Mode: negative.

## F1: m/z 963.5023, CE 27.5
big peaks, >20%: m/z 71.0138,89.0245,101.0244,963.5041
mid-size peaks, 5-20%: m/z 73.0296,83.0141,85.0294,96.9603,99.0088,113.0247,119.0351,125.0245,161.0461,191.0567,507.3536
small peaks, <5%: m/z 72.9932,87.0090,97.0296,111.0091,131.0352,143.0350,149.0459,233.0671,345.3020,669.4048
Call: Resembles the [M+HCOO]- spectrum of methyl 3,15,21-tris[[3,4,5-trihydroxy-6-(hydroxymethyl)oxan-2-yl]oxy]docosanoate (COC(=O)CC(CCCCCCCCCCCC(CCCCCC(C)OC1OC(CO)C(O)C(O)C1O)OC1OC(CO)C(O)C(O)C1O)OC1OC(CO)C(O)C(O)C1O, m/z 933.4912); the precursor differs by +CH2O. Likely C42H78O21, observed as [M+HCOO]-. The scaffold is a hypothesis.
Assigned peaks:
71.0138 C3H3O2-
73.0296 C3H5O2-
83.0141 C4H3O2-
85.0294 C4H5O2-
89.0245 C3H5O3-
101.0244 C4H5O3-
113.0247 C5H5O3-
119.0351 C4H7O4-
131.0352 C5H7O4-
143.0350 C6H7O4-
963.5041 precursor

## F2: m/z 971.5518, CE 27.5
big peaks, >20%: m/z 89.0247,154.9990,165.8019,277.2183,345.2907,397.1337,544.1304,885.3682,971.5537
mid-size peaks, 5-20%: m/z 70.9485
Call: Unassigned.

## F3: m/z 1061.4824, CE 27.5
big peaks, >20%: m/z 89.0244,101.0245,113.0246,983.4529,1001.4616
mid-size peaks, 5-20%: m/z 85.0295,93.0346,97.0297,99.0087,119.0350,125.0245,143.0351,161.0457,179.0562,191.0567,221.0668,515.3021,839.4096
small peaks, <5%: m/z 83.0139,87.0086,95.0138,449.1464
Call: C50H77O24-; most likely C48H74O22 as [M+CH3COO]-. No structure assigned.
Assigned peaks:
83.0139 C4H3O2-
85.0295 C4H5O2-
87.0086 C3H3O3-
89.0244 C3H5O3-
93.0346 C6H5O-
95.0138 C5H3O2-
97.0297 C5H5O2-
99.0087 C4H3O3-
101.0245 C4H5O3-
113.0246 C5H5O3-
119.0350 C4H7O4-
125.0245 C6H5O3-
143.0351 C6H7O4-
161.0457 C6H9O5-
179.0562 C6H11O6-
191.0567 C7H11O6-
221.0668 C8H13O7-
449.1464 C22H25O10-
515.3021 C30H43O7-
839.4096 C42H63O17-
983.4529 C48H71O21- (C2H6O3 lost)
1001.4616 C48H73O22- (C2H4O2 lost)

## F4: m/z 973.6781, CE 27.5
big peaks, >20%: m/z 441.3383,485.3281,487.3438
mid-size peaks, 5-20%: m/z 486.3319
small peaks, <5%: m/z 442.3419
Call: No annotation.

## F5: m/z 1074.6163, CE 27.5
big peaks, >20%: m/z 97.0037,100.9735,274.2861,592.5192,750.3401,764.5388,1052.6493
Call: No confident match or formula.

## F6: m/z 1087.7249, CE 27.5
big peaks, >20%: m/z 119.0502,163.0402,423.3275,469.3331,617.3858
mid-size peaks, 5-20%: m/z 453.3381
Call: Unknown.

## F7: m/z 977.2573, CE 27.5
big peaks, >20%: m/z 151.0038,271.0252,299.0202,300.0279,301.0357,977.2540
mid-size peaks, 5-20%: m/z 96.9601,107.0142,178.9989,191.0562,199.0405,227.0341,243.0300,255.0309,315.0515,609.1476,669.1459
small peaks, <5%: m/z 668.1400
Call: C44H49O25-; most likely C44H50O25 as [M-H]-. No structure assigned. Class: Flavonoids.
Assigned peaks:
191.0562 C7H11O6-
199.0405 C12H7O3-
243.0300 C13H7O5-
300.0279 C15H8O7-•
301.0357 C15H9O7-
315.0515 C16H11O7-
609.1476 C27H29O16-
669.1459 C32H29O16-
977.2540 precursor

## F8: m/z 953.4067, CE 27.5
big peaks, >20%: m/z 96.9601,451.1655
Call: Unassigned.

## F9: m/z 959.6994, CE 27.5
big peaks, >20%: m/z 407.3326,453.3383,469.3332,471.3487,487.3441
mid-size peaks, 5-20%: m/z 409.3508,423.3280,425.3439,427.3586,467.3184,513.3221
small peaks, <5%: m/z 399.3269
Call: No confident match or formula.

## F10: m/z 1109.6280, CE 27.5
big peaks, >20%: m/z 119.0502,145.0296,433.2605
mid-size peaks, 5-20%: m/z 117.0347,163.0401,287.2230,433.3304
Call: Unassigned.

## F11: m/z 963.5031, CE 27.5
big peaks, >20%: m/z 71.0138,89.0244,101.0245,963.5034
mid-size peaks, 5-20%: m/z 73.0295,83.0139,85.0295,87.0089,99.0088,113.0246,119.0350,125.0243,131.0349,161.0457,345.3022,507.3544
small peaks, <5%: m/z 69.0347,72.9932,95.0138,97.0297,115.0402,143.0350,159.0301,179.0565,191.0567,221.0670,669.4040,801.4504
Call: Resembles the [M+HCOO]- spectrum of methyl 3,15,21-tris[[3,4,5-trihydroxy-6-(hydroxymethyl)oxan-2-yl]oxy]docosanoate (COC(=O)CC(CCCCCCCCCCCC(CCCCCC(C)OC1OC(CO)C(O)C(O)C1O)OC1OC(CO)C(O)C(O)C1O)OC1OC(CO)C(O)C(O)C1O, m/z 933.4912); the precursor differs by +CH2O. Formula C42H78O21, [M+HCOO]-. The formula is firmer than the structure.
Assigned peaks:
71.0138 C3H3O2-
73.0295 C3H5O2-
83.0139 C4H3O2-
85.0295 C4H5O2-
89.0244 C3H5O3-
101.0245 C4H5O3-
113.0246 C5H5O3-
115.0402 C5H7O3-
119.0350 C4H7O4-
131.0349 C5H7O4-
143.0350 C6H7O4-
963.5034 precursor

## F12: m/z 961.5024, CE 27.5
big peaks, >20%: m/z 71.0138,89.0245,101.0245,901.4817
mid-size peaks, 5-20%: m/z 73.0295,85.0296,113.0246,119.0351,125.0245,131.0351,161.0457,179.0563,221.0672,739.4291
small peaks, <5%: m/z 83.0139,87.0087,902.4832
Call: C47H77O20-; most likely C45H74O18 as [M+CH3COO]-. No structure assigned. Class: Steroids and steroid derivatives.
Assigned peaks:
71.0138 C3H3O2-
73.0295 C3H5O2-
83.0139 C4H3O2-
85.0296 C4H5O2-
87.0087 C3H3O3-
89.0245 C3H5O3-
101.0245 C4H5O3-
113.0246 C5H5O3-
119.0351 C4H7O4-
125.0245 C6H5O3-
131.0351 C5H7O4-
161.0457 C6H9O5-
179.0563 C6H11O6-
221.0672 C8H13O7-
739.4291 C39H63O13-
901.4817 C45H73O18- (C2H4O2 lost)

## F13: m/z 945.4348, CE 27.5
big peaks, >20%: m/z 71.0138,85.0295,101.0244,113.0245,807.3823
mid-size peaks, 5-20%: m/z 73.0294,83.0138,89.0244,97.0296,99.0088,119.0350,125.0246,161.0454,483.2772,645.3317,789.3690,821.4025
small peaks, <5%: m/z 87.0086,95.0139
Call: C45H69O21-; most likely C43H66O19 as [M+CH3COO]-. No structure assigned. Class: Steroids and steroid derivatives.
Assigned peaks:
71.0138 C3H3O2-
73.0294 C3H5O2-
83.0138 C4H3O2-
85.0295 C4H5O2-
87.0086 C3H3O3-
89.0244 C3H5O3-
95.0139 C5H3O2-
97.0296 C5H5O2-
99.0088 C4H3O3-
101.0244 C4H5O3-
113.0245 C5H5O3-
119.0350 C4H7O4-
125.0246 C6H5O3-
161.0454 C6H9O5-
483.2772 C29H39O6-
807.3823 C41H59O16- (C4H10O5 lost)
Candidates, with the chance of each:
CC(=O)OC1CC2(O)C3CCC4CC(OC5CC(O)C(OC6OC(COC7OC(CO)C(O)C(O)C7O)C(O)C(O)C6O)C(C)O5)CCC4(C)C3CCC2(C)C1C1=CC(=O)OC1 as [M+CH3COO]- (in silico): 0.13
COC1CC(OC2CCC3(C)C(CCC4C3CCC3(C)C(C5=CC(=O)OC5)C(OC(C)=O)CC43O)C2)OC(C)C1OC1OC(COC2OC(CO)C(O)C(O)C2O)C(O)C(O)C1O as [M+HCOO]-: 0.04
something else: 0.83

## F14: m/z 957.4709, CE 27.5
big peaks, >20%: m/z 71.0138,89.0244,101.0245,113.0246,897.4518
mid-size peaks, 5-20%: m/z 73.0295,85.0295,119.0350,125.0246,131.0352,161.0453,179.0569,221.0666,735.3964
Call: C47H73O20-; most likely C45H70O18 as [M+CH3COO]-. No structure assigned.
Assigned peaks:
71.0138 C3H3O2-
73.0295 C3H5O2-
85.0295 C4H5O2-
89.0244 C3H5O3-
101.0245 C4H5O3-
113.0246 C5H5O3-
119.0350 C4H7O4-
125.0246 C6H5O3-
131.0352 C5H7O4-
161.0453 C6H9O5-
179.0569 C6H11O6-
221.0666 C8H13O7-
735.3964 C39H59O13-
897.4518 C45H69O18- (C2H4O2 lost)

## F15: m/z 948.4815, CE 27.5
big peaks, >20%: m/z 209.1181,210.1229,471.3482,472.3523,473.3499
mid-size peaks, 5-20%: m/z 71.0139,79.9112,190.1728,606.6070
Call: Unknown.

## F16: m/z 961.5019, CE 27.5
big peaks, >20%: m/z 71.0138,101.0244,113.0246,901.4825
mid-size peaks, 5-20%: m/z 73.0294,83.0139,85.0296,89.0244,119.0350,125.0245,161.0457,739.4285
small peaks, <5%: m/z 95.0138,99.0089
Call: C47H77O20-; most likely C45H74O18 as [M+CH3COO]-. No structure assigned. Class: Steroids and steroid derivatives.
Assigned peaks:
71.0138 C3H3O2-
73.0294 C3H5O2-
83.0139 C4H3O2-
85.0296 C4H5O2-
89.0244 C3H5O3-
95.0138 C5H3O2-
99.0089 C4H3O3-
101.0244 C4H5O3-
113.0246 C5H5O3-
119.0350 C4H7O4-
125.0245 C6H5O3-
161.0457 C6H9O5-
739.4285 C39H63O13-
901.4825 C45H73O18- (C2H4O2 lost)

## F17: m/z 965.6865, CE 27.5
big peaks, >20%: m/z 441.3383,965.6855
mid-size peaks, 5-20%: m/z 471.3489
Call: Not annotated.

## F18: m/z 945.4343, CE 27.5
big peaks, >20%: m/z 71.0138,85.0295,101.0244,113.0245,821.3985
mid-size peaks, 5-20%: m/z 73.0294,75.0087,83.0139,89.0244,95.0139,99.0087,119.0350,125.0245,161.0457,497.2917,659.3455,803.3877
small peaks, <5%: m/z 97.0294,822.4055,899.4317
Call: Level 3: C44H68O19 | [M+HCOO]- | COC1CC(OC2CCC3(C)C(CCC4C3CCC3(C)C(C5=CC(=O)OC5)C(OC(C)=O)CC43O)C2)OC(C)C1OC1OC(COC2OC(CO)C(O)C(O)C2O)C(O)C(O)C1O or isomer. Compound class: Lipids and lipid-like molecules > Steroids and steroid derivatives.
Assigned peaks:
71.0138 C3H3O2-
83.0139 C4H3O2-
85.0295 C4H5O2-
89.0244 C3H5O3-
95.0139 C5H3O2-
97.0294 C5H5O2-
99.0087 C4H3O3-
101.0244 C4H5O3-
113.0245 C5H5O3-
119.0350 C4H7O4-
125.0245 C6H5O3-
161.0457 C6H9O5-
497.2917 C30H41O6-
659.3455 C36H51O11-
803.3877 C42H59O15- (C3H10O6 lost)
821.3985 C42H61O16- (C3H8O5 lost)
899.4317 C44H67O19- (CH2O2 lost)

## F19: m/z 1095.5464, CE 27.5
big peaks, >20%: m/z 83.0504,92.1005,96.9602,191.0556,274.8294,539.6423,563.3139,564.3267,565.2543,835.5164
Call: Not annotated.

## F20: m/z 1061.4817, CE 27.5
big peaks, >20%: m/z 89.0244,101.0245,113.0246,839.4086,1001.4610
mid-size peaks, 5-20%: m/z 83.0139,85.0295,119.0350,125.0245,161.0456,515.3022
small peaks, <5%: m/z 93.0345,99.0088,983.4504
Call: C50H77O24-; most likely C48H74O22 as [M+CH3COO]-. No structure assigned.
Assigned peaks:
83.0139 C4H3O2-
85.0295 C4H5O2-
89.0244 C3H5O3-
93.0345 C6H5O-
99.0088 C4H3O3-
101.0245 C4H5O3-
113.0246 C5H5O3-
119.0350 C4H7O4-
125.0245 C6H5O3-
161.0456 C6H9O5-
515.3022 C30H43O7-
839.4086 C42H63O17-
983.4504 C48H71O21- (C2H6O3 lost)
1001.4610 C48H73O22- (C2H4O2 lost)

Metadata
Source given for the study: Crataegus pinnatifida
Mass spectrometer: Q Exactive
Data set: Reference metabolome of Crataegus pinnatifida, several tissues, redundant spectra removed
